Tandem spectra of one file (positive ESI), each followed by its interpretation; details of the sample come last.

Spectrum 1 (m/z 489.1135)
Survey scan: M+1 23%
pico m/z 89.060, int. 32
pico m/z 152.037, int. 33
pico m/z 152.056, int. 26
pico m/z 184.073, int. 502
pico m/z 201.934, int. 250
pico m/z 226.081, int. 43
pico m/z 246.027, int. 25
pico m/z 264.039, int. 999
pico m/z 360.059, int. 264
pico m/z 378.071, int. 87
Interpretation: C14H26N4O11P2, seen as [M+H]+. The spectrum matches Citicoline, C[N+](C)(C)CCOP(=O)([O-])OP(=O)(O)OCC1OC(n2ccc(N)nc2=O)C(O)C1O (MSI level 2). (Pyrimidine nucleotides). It comes off at 129 s. CE 27.5.
Peaks:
360.059 = C12H15N3O8P+ (loss of C2H12NO3P)
246.027 = C7H9N3O5P+

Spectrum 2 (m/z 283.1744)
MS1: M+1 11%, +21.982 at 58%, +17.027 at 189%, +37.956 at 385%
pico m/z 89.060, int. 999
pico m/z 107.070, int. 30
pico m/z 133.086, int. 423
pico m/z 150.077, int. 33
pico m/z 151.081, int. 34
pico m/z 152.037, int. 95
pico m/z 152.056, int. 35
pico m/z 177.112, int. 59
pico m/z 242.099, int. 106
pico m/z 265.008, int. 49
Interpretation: Hexaethylene glycol, OCCOCCOCCOCCOCCOCCO; C12H26O7, [M+H]+. No standard was run. Likely class: Organooxygen compounds. It comes off at 128 s. CE 27.5.
Chance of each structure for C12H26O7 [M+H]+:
Hexaethylene glycol, OCCOCCOCCOCCOCCOCCO, p=0.92
something else, p=0.08
Peaks:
177.112 = C8H17O4+ (*CCOCCOCCOCCO)
133.086 = C6H13O3+ (*CCOCCOCCO)
89.060 = C4H9O2+ (*CCOCCO)

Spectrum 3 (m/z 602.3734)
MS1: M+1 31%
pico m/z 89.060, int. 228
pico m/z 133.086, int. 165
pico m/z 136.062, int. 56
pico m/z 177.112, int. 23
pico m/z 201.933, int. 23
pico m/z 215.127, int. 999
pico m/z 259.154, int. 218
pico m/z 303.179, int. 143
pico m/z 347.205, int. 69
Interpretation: C27H56NO13+; most likely C27H52O13 as [M+NH4]+. No structure assigned. It comes off at 131 s. CE 27.5.
Chance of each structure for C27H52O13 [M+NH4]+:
O=C(O)CCCCCCCC(=O)OCCOCCOCCOCCOCCOCCOCCOCCOCCO (in silico), p=0.15
O=C(CCCCCCCC(=O)OCCOCCOCCOCCOCCO)OCCOCCOCCOCCO (in silico), p=0.07
something else, p=0.78
Peaks:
303.179 = C15H27O6+
259.154 = C13H23O5+
215.127 = C11H19O4+
133.086 = C6H13O3+
89.060 = C4H9O2+

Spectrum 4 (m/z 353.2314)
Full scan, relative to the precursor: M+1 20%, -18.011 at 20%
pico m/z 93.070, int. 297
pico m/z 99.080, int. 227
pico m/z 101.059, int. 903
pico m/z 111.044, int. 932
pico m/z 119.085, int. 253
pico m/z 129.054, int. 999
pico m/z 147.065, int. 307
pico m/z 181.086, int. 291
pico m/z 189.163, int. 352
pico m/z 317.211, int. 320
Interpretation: Ion formula C20H33O5+; adduct and structure open. It comes off at 142 s. CE 27.5.
Peaks:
317.211 = C20H29O3+ (loss of 2 H2O)
189.163 = C14H21+ (loss of C6H12O5)
181.086 = C10H13O3+ (loss of C10H20O2)
147.065 = C6H11O4+
129.054 = C6H9O3+
119.085 = C9H11+
111.044 = C6H7O2+
101.059 = C5H9O2+
99.080 = C6H11O+
93.070 = C7H9+

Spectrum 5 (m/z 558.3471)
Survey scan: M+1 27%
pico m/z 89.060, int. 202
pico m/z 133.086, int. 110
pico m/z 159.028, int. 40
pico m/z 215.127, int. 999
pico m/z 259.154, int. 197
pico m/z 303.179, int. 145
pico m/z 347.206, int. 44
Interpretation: C25H52NO12+; most likely C25H48O12 as [M+NH4]+. No structure assigned. It comes off at 131 s. CE 27.5.
Chance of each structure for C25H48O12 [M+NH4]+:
O=C(O)CCCCCCCC(=O)OCCOCCOCCOCCOCCOCCOCCOCCO (in silico), p=0.13
O=C(CCCCCCCC(=O)OCCOCCOCCOCCO)OCCOCCOCCOCCO (in silico), p=0.09
something else, p=0.78
Peaks:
303.179 = C15H27O6+
259.154 = C13H23O5+
215.127 = C11H19O4+
133.086 = C6H13O3+
89.060 = C4H9O2+

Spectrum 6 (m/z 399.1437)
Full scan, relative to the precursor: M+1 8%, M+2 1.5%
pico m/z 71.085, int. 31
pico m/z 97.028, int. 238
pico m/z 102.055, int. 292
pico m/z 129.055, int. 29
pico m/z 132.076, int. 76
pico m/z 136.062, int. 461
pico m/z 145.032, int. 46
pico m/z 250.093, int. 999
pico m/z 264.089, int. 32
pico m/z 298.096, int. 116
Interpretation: Putatively S-adenosyl-L-methionine (C15H23N6O5S, [M]+): C1(O)C(C[S+](C)CCC(N)C(=O)O)OC(n2cnc3c(N)ncnc32)C1O. Compound class: Nucleosides, nucleotides, and analogues / 5-deoxyribonucleosides. It comes off at 147 s. CE 27.5.
Peaks:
298.096 = C11H16N5O3S+ (loss of C4H7NO2)
264.089 = C10H18NO5S+ (loss of C5H5N5)
250.093 = C10H12N5O3+ (*CC1OC(n2cnc3c(N)ncnc32)C(O)C1O)
145.032 = C6H9O2S+
136.062 = C5H6N5+ protonated adenine
102.055 = C4H8NO2+ (*CCC(N)C(=O)O)
97.028 = C5H5O2+

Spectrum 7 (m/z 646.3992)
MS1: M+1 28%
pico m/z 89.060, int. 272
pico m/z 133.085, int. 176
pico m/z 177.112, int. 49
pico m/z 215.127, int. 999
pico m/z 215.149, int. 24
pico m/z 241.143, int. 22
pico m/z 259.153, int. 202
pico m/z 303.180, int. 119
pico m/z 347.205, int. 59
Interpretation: C29H60NO14+; most likely C29H56O14 as [M+NH4]+. No structure assigned. It comes off at 131 s. CE 27.5.
Chance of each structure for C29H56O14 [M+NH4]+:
O=C(O)CCCCCCCC(=O)OCCOCCOCCOCCOCCOCCOCCOCCOCCOCCO (in silico), p=0.16
something else, p=0.84
Peaks:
347.205 = C17H31O7+
303.180 = C15H27O6+
259.153 = C13H23O5+
215.127 = C11H19O4+
177.112 = C8H17O4+
133.085 = C6H13O3+
89.060 = C4H9O2+

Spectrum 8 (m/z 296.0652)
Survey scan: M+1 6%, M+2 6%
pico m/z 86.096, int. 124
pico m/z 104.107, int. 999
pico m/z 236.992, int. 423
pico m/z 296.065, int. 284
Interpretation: Glycero-3-phosphocholine, C[N+](C)(C)CCOP(=O)([O-])OCC(O)CO; C8H20NO6P, [M+K]+. No standard was run. Likely class: Glycerophospholipids. It comes off at 136 s. CE 27.5.
Chance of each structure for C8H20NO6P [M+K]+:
Glycero-3-phosphocholine, C[N+](C)(C)CCOP(=O)([O-])OCC(O)CO, p=0.95
something else, p=0.05
Peaks:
296.065 = C8H20KNO6P+ (precursor)
236.992 = C5H11KO6P+ (*CCOP(=O)([O-])OCC(O)CO)
104.107 = C5H14NO+ choline
86.096 = C5H12N+

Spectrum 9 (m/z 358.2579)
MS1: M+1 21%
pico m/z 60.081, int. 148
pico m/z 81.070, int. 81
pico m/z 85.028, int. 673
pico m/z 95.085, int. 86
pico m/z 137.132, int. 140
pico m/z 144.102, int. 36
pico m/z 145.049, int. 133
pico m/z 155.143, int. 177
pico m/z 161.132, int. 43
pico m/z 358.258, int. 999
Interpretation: Lipid: CAR 12:1;O (C19H35NO5, [M+H]+). It comes off at 149 s. CE 27.5.
Peaks:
358.258 = C19H36NO5+ (precursor)
161.132 = C12H17+ (loss of C7H19NO5)
155.143 = C10H19O+
145.049 = C6H9O4+
144.102 = C7H14NO2+
137.132 = C10H17+
95.085 = C7H11+
85.028 = C4H5O2+
81.070 = C6H9+
60.081 = C3H10N+

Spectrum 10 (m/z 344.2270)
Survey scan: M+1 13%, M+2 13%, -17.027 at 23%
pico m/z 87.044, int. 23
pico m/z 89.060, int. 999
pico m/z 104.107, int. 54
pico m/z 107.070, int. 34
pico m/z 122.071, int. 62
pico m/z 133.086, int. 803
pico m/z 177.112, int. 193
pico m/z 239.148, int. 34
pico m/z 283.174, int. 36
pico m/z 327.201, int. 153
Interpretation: heptaethylene glycol, OCCOCCOCCOCCOCCOCCOCCO; C14H30O8, [M+NH4]+. No standard was run. Likely class: Organooxygen compounds. It comes off at 125 s. CE 27.5.
Chance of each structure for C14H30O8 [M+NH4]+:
heptaethylene glycol, OCCOCCOCCOCCOCCOCCOCCO, p=0.96
something else, p=0.04
Peaks:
327.201 = C14H31O8+ (loss of NH3)
177.112 = C8H17O4+ (*CCOCCOCCOCCO)
133.086 = C6H13O3+ (*CCOCCOCCO)
89.060 = C4H9O2+ (*CCOCCO)

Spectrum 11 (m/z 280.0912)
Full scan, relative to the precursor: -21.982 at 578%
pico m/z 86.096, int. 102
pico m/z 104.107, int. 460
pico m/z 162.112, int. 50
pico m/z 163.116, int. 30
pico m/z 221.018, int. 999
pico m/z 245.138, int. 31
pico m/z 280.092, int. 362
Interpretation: Glycero-3-phosphocholine, C[N+](C)(C)CCOP(=O)([O-])OCC(O)CO; C8H20NO6P, [M+Na]+. No standard was run. Likely class: Glycerophospholipids. It comes off at 135 s. CE 27.5.
Chance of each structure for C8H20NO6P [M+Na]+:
Glycero-3-phosphocholine, C[N+](C)(C)CCOP(=O)([O-])OCC(O)CO, p=0.98
something else, p=0.02
Peaks:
280.092 = C8H20NNaO6P+ (precursor)
221.018 = C5H11NaO6P+ (*CCOP(=O)([O-])OCC(O)CO)
162.112 = C7H16NO3+ (loss of CH4NaO3P)
104.107 = C5H14NO+ choline
86.096 = C5H12N+ (loss of C3H8NaO6P)

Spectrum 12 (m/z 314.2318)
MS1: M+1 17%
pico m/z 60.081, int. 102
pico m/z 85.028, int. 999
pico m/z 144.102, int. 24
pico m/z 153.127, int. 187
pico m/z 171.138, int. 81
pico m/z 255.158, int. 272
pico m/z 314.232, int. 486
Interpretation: acylcarnitine; CAR 10:1; C17H31NO4; [M+H]+. It comes off at 153 s. CE 27.5.
Peaks:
314.232 = C17H32NO4+ (precursor)
255.158 = C14H23O4+ (loss of C3H9N)
171.138 = C10H19O2+ (loss of C7H13NO2)
153.127 = C10H17O+ (loss of C7H15NO3)
85.028 = C4H5O2+
60.081 = C3H10N+

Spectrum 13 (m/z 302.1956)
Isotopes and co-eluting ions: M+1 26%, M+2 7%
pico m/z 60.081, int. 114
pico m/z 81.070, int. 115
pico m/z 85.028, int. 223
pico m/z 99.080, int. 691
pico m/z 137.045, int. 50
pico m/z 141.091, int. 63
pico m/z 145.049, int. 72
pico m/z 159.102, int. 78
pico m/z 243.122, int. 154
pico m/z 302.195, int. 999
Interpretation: C15H28NO5+; most likely C15H27NO5 as [M+H]+. No structure assigned. It comes off at 126 s. CE 27.5.
Chance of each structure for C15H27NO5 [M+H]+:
CC1CCCC(CC(=O)OC(CC(=O)[O-])C[N+](C)(C)C)O1 (in silico), p=0.12
CCC1CCC(CC(=O)OC(CC(=O)[O-])C[N+](C)(C)C)O1 (in silico), p=0.03
something else, p=0.85
Peaks:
302.195 = C15H28NO5+ (precursor)
243.122 = C12H19O5+ (loss of C3H9N)
159.102 = C8H15O3+ (loss of C7H13NO2)
145.049 = C6H9O4+ (loss of C9H19NO)
141.091 = C8H13O2+ (loss of C7H15NO3)
137.045 = C4H9O5+ (loss of C11H19N)
99.080 = C6H11O+
85.028 = C4H5O2+
81.070 = C6H9+
60.081 = C3H10N+

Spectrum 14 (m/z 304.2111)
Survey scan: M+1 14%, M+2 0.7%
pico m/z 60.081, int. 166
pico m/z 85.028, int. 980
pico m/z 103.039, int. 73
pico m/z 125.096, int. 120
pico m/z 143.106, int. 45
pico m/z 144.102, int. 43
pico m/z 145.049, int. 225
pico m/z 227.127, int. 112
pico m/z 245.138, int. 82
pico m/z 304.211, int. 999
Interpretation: Fragments are those of a acylcarnitine. Mass fits CAR 8:0;O, C15H29NO5, as [M+H]+. It comes off at 125 s. CE 27.5.
Peaks:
304.211 = C15H30NO5+ (precursor)
245.138 = C12H21O5+ (loss of C3H9N)
227.127 = C12H19O4+ (loss of C3H11NO)
145.049 = C6H9O4+ (loss of C9H21NO)
144.102 = C7H14NO2+ (loss of C8H16O3)
143.106 = C8H15O2+ (loss of C7H15NO3)
125.096 = C8H13O+ (loss of C7H17NO4)
103.039 = C4H7O3+
85.028 = C4H5O2+
60.081 = C3H10N+

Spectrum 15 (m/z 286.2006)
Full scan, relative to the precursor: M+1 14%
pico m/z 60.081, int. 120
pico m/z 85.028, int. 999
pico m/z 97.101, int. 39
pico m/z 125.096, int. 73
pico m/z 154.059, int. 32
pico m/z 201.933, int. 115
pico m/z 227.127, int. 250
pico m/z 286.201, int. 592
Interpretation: Ion formula C15H28NO4+; adduct and structure open. Likely class: Fatty Acyls. It comes off at 130 s. CE 27.5.
Peaks:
286.201 = C15H28NO4+ (precursor)
227.127 = C12H19O4+ (loss of C3H9N)
125.096 = C8H13O+ (loss of C7H15NO3)
85.028 = C4H5O2+
60.081 = C3H10N+

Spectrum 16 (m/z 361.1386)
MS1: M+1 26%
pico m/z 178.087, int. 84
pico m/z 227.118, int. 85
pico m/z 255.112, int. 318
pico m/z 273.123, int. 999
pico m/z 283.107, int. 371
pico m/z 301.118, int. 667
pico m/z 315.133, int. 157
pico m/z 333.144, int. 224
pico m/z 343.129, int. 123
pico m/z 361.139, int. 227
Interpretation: C18H21N2O6+; most likely C18H20N2O6 as [M+H]+. No structure assigned. It comes off at 128 s. CE 27.5.
Chance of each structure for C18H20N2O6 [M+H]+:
CC1=C(CCC(=O)O)C(=Cc2[nH]c(C=O)c(C)c2CCC(=O)O)NC1=O (in silico), p=0.09
Cc1c(-c2[nH]c(C=O)c(CCC(=O)O)c2C)[nH]c(C=O)c1CCC(=O)O (in silico), p=0.03
Cc1c(C=O)[nH]c(-c2[nH]c(C=O)c(C)c2CCC(=O)O)c1CCC(=O)O (in silico), p=0.03
something else, p=0.85
Peaks:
361.139 = C18H21N2O6+ (precursor)
343.129 = C18H19N2O5+ (loss of H2O)
333.144 = C17H21N2O5+ (loss of CO)
315.133 = C17H19N2O4+ (loss of CH2O2)
301.118 = C16H17N2O4+ (loss of C2H4O2)
283.107 = C16H15N2O3+ (loss of C2H6O3)
273.123 = C15H17N2O3+ (loss of C3H4O3)
255.112 = C15H15N2O2+ (loss of C3H6O4)
227.118 = C14H15N2O+ (loss of C4H6O5)
178.087 = C10H12NO2+ (loss of C8H9NO4)

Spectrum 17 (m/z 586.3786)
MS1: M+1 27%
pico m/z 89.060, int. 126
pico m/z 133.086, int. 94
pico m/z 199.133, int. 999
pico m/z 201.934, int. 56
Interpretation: C27H56NO12+; most likely C27H52O12 as [M+NH4]+. No structure assigned. It comes off at 139 s. CE 27.5.
Peaks:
199.133 = C11H19O3+
133.086 = C6H13O3+
89.060 = C4H9O2+

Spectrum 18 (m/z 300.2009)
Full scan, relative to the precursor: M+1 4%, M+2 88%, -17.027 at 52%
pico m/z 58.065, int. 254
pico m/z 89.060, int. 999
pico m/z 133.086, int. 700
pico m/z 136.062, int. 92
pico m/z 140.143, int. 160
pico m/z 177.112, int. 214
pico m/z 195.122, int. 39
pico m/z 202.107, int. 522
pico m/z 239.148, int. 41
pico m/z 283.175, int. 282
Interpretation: Ion formula C12H30NO7+; adduct and structure open. Likely class: Organooxygen compounds. It comes off at 125 s. CE 27.5.
Peaks:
283.175 = C12H27O7+ (loss of NH3)
239.148 = C10H23O6+ (loss of C2H7NO)
202.107 = C9H16NO4+ (loss of C3H14O3)
133.086 = C6H13O3+ (loss of C6H17NO4)
89.060 = C4H9O2+

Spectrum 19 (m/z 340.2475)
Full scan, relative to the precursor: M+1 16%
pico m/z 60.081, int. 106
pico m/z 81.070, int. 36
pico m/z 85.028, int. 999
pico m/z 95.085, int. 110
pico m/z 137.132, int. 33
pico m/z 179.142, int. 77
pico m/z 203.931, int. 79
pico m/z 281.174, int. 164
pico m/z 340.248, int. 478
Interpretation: CAR 12:2, C19H33NO4, [M+H]+; acylcarnitine by its class-specific fragments. The chain is known only by its carbons and double bonds. It comes off at 164 s. CE 27.5.
Peaks:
340.248 = C19H34NO4+ (precursor)
281.174 = C16H25O4+ (loss of C3H9N)
179.142 = C12H19O+ (loss of C7H15NO3)
95.085 = C7H11+
85.028 = C4H5O2+
60.081 = C3H10N+

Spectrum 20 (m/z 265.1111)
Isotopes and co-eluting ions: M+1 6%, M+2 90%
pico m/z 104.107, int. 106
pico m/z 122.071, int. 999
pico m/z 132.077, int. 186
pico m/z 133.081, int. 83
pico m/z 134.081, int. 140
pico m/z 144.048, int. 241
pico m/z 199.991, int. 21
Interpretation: Ion formula C12H17N4OS+; adduct and structure open. Likely class: Diazines. It comes off at 136 s. CE 27.5.
Peaks:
144.048 = C6H10NOS+ (loss of C6H7N3)
122.071 = C6H8N3+ (loss of C6H9NOS)

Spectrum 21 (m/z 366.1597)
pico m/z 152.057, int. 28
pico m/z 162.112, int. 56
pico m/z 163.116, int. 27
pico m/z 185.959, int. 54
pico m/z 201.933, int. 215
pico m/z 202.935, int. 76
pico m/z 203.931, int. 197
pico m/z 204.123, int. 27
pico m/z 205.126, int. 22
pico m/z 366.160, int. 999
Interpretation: No annotation. It comes off at 126 s. CE 27.5.

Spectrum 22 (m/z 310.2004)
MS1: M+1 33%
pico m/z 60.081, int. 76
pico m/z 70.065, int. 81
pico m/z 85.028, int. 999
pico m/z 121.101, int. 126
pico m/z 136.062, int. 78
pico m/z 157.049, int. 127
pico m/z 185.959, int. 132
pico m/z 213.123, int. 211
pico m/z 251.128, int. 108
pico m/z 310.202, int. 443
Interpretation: Lipid: CAR 10:3 (C17H27NO4, [M+H]+). It comes off at 129 s. CE 27.5.
Peaks:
310.202 = C17H28NO4+ (precursor)
251.128 = C14H19O4+ (loss of C3H9N)
157.049 = C7H9O4+ (loss of C10H19N)
121.101 = C9H13+ (loss of C8H15NO4)
85.028 = C4H5O2+
70.065 = C4H8N+
60.081 = C3H10N+

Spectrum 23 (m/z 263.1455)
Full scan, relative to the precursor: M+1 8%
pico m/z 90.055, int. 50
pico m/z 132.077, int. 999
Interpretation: Ion formula C8H19N6O4+; adduct and structure open. Likely class: Carboxylic acids and derivatives. It comes off at 127 s. CE 27.5.
Peaks:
132.077 = C4H10N3O2+ (loss of C4H9N3O2)
90.055 = C3H8NO2+ (loss of C5H11N5O2)

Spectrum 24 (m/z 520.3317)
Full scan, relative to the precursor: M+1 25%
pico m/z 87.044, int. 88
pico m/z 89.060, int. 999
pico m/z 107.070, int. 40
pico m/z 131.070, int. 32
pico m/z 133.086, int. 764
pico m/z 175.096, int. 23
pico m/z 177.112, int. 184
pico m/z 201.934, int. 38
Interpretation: [M+NH4]+ of undecaethylene glycol (C22H46O12); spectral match. O(CCOCCOCCO)CCOCCOCCOCCOCCOCCOCCOCCO. Belongs to Organic oxygen compounds > Organooxygen compounds. It comes off at 124 s. CE 27.5.
Peaks:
177.112 = C8H17O4+ (*CCOCCOCCOCCO)
175.096 = C8H15O4+
133.086 = C6H13O3+ (*CCOCCOCCO)
131.070 = C6H11O3+
89.060 = C4H9O2+ (*CCOCCO)
87.044 = C4H7O2+

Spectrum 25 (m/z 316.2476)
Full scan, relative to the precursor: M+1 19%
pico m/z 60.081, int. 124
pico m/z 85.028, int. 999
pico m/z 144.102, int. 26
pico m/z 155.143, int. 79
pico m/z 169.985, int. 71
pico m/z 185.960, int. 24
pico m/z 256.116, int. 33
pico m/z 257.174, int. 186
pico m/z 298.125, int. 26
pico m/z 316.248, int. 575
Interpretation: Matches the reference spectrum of CAR 10:0: C17H33NO4, ion [M+H]+. Belongs to acylcarnitine. It comes off at 159 s. CE 27.5.
Peaks:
316.248 = C17H34NO4+ (precursor)
257.174 = C14H25O4+ (loss of C3H9N)
155.143 = C10H19O+ (loss of C7H15NO3)
144.102 = C7H14NO2+ (loss of C10H20O2)
85.028 = C4H5O2+
60.081 = C3H10N+

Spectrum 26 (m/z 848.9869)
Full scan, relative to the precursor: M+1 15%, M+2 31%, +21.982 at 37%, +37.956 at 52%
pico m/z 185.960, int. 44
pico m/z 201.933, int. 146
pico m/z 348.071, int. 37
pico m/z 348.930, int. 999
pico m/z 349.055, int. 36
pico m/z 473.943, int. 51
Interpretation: No annotation. It comes off at 121 s. CE 27.5.

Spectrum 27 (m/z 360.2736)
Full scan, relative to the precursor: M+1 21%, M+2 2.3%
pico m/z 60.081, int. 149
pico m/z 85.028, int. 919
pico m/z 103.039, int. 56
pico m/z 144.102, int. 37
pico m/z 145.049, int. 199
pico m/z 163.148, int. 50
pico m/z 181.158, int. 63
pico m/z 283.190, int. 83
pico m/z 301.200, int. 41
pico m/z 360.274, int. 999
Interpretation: Lipid: CAR 12:0;O (C19H37NO5, [M+H]+). It comes off at 172 s. CE 27.5.
Peaks:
360.274 = C19H38NO5+ (precursor)
301.200 = C16H29O5+ (loss of C3H9N)
283.190 = C16H27O4+ (loss of C3H11NO)
181.158 = C12H21O+ (loss of C7H17NO4)
163.148 = C12H19+ (loss of C7H19NO5)
145.049 = C6H9O4+
103.039 = C4H7O3+
85.028 = C4H5O2+
60.081 = C3H10N+

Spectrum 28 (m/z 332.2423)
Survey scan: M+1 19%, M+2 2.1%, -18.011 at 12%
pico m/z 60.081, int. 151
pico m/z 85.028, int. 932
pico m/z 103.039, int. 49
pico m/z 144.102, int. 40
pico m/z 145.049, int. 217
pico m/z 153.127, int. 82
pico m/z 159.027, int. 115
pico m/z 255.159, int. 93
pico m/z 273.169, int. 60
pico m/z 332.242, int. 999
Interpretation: Lipid: CAR 10:0;O (C17H33NO5, [M+H]+). Only the carbons, unsaturation and extra oxygens of the chain are known. It comes off at 147 s. CE 27.5.
Peaks:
332.242 = C17H34NO5+ (precursor)
273.169 = C14H25O5+ (loss of C3H9N)
255.159 = C14H23O4+ (loss of C3H11NO)
153.127 = C10H17O+ (loss of C7H17NO4)
145.049 = C6H9O4+ (loss of C11H25NO)
144.102 = C7H14NO2+ (loss of C10H20O3)
103.039 = C4H7O3+
85.028 = C4H5O2+
60.081 = C3H10N+

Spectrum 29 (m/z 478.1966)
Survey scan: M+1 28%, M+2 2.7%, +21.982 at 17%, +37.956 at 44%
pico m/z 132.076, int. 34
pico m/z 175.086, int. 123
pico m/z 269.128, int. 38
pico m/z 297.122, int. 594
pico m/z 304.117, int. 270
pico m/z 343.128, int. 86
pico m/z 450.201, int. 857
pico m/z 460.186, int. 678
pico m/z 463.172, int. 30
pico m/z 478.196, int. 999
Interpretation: Ion formula C26H28N3O6+; adduct and structure open. It comes off at 169 s. CE 27.5.
Peaks:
478.196 = C26H28N3O6+ (precursor)
460.186 = C26H26N3O5+ (loss of H2O)
450.201 = C25H28N3O5+ (loss of CO)
343.128 = C18H19N2O5+ (loss of C8H9NO)
304.117 = C16H18NO5+ (loss of C10H10N2O)
297.122 = C17H17N2O3+ (loss of C9H11NO3)
269.128 = C16H17N2O2+
175.086 = C10H11N2O+

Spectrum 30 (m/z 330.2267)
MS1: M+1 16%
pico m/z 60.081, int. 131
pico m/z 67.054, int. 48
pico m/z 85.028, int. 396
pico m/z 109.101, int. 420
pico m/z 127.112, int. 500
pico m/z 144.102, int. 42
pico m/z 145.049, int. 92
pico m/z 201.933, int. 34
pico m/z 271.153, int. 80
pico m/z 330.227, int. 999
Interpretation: acylcarnitine; CAR 10:1;O; C17H31NO5; [M+H]+. It comes off at 132 s. CE 27.5.
Peaks:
330.227 = C17H32NO5+ (precursor)
271.153 = C14H23O5+ (loss of C3H9N)
145.049 = C6H9O4+ (loss of C11H23NO)
144.102 = C7H14NO2+ (loss of C10H18O3)
127.112 = C8H15O+
109.101 = C8H13+
85.028 = C4H5O2+
67.054 = C5H7+
60.081 = C3H10N+

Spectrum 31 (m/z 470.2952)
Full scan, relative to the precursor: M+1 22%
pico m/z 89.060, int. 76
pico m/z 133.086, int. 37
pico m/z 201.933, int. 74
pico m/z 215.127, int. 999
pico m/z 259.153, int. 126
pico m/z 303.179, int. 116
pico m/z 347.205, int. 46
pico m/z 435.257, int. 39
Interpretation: C21H44NO10+; most likely C21H40O10 as [M+NH4]+. No structure assigned. It comes off at 133 s. CE 27.5.
Chance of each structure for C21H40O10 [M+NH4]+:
O=C(O)CCCCCCCC(=O)OCCOCCOCCOCCOCCOCCO (in silico), p=0.21
something else, p=0.79
Peaks:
215.127 = C11H19O4+
89.060 = C4H9O2+

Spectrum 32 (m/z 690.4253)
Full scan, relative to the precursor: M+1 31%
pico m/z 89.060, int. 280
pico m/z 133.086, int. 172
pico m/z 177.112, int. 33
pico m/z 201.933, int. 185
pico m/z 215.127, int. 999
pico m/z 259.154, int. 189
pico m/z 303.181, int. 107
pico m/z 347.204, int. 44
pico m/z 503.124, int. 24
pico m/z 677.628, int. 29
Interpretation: C31H64NO15+; most likely C31H60O15 as [M+NH4]+. No structure assigned. It comes off at 131 s. CE 27.5.
Chance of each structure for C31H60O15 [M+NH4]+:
O=C(O)CCCCCCCC(=O)OCCOCCOCCOCCOCCOCCOCCOCCOCCOCCOCCO (in silico), p=0.20
something else, p=0.80
Peaks:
303.181 = C15H27O6+
259.154 = C13H23O5+
215.127 = C11H19O4+
133.086 = C6H13O3+
89.060 = C4H9O2+

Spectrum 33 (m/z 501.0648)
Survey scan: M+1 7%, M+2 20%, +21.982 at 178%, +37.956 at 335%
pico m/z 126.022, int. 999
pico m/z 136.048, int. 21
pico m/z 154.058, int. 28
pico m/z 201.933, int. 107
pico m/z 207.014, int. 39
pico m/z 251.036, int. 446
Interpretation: No annotation. It comes off at 122 s. CE 27.5.

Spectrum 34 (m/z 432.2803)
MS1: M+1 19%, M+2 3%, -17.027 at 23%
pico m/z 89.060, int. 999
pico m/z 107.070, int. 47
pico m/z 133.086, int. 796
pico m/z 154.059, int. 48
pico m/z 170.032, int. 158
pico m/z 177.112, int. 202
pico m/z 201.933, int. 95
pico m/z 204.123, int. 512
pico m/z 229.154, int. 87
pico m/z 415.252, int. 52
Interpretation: Ion formula C18H42NO10+; adduct and structure open. Likely class: Organooxygen compounds. It comes off at 123 s. CE 27.5.
Peaks:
415.252 = C18H39O10+ (loss of NH3)
204.123 = C9H18NO4+
177.112 = C8H17O4+
133.086 = C6H13O3+
107.070 = C4H11O3+
89.060 = C4H9O2+

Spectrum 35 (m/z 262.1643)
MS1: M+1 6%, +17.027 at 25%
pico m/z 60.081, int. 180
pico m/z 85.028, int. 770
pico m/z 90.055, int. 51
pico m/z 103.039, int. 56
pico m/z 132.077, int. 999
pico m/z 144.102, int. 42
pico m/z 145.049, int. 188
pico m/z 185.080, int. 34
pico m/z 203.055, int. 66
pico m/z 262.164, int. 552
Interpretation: Fragments are those of a acylcarnitine. Mass fits CAR 5:0;O, C12H23NO5, as [M+H]+. It comes off at 121 s. CE 27.5.
Peaks:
262.164 = C12H24NO5+ (precursor)
145.049 = C6H9O4+ (loss of C6H15NO)
144.102 = C7H14NO2+ (loss of C5H10O3)
103.039 = C4H7O3+ (loss of C8H17NO2)
90.055 = C3H8NO2+ (loss of C9H16O3)
85.028 = C4H5O2+ (loss of C8H19NO3)
60.081 = C3H10N+

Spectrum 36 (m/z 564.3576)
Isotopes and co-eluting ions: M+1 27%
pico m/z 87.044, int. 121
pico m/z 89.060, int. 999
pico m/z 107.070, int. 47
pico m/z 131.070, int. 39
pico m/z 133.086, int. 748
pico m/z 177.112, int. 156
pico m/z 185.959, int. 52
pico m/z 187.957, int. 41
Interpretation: Level 3: C24H50O13 | [M+NH4]+ | dodecaethylene glycol or isomer | OCCOCCOCCOCCOCCOCCOCCOCCOCCOCCOCCOCCO. Class: Organic oxygen compounds > Organooxygen compounds. It comes off at 124 s. CE 27.5.
Peaks:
177.112 = C8H17O4+
133.086 = C6H13O3+
131.070 = C6H11O3+
89.060 = C4H9O2+
87.044 = C4H7O2+

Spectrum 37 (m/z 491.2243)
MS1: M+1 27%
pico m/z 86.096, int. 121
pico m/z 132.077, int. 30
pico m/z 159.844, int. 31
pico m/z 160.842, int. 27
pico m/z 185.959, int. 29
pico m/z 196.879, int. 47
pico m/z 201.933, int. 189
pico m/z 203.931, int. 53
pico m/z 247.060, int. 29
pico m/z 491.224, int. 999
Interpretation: Unknown. It comes off at 135 s. CE 27.5.

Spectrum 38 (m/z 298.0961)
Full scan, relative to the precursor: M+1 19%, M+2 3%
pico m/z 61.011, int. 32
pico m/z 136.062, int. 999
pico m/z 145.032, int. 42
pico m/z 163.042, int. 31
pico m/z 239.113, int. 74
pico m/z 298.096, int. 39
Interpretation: [M+H]+ of 5'-methylthioadenosine (C11H15N5O3S); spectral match. CSCC1OC(n2cnc3c(N)ncnc32)C(O)C1O. Class: Nucleosides, nucleotides, and analogues / 5-deoxyribonucleosides. It comes off at 126 s. CE 27.5.
Peaks:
298.096 = C11H16N5O3S+ (precursor)
163.042 = C6H11O3S+ (*C1OC(CSC)C(O)C1O)
145.032 = C6H9O2S+ (loss of C5H7N5O)
136.062 = C5H6N5+ protonated adenine
61.011 = C2H5S+

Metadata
MS platform: Thermo Q Exactive Orbitrap
Run details: run type: pooled QC; method: positive mode; material: Heart; chromatography: Reversed phase; Imtakt Cadenza CD-C18 (150 x 2.1mm, 3um); genotype: WT; sample source: Heart
Dataset: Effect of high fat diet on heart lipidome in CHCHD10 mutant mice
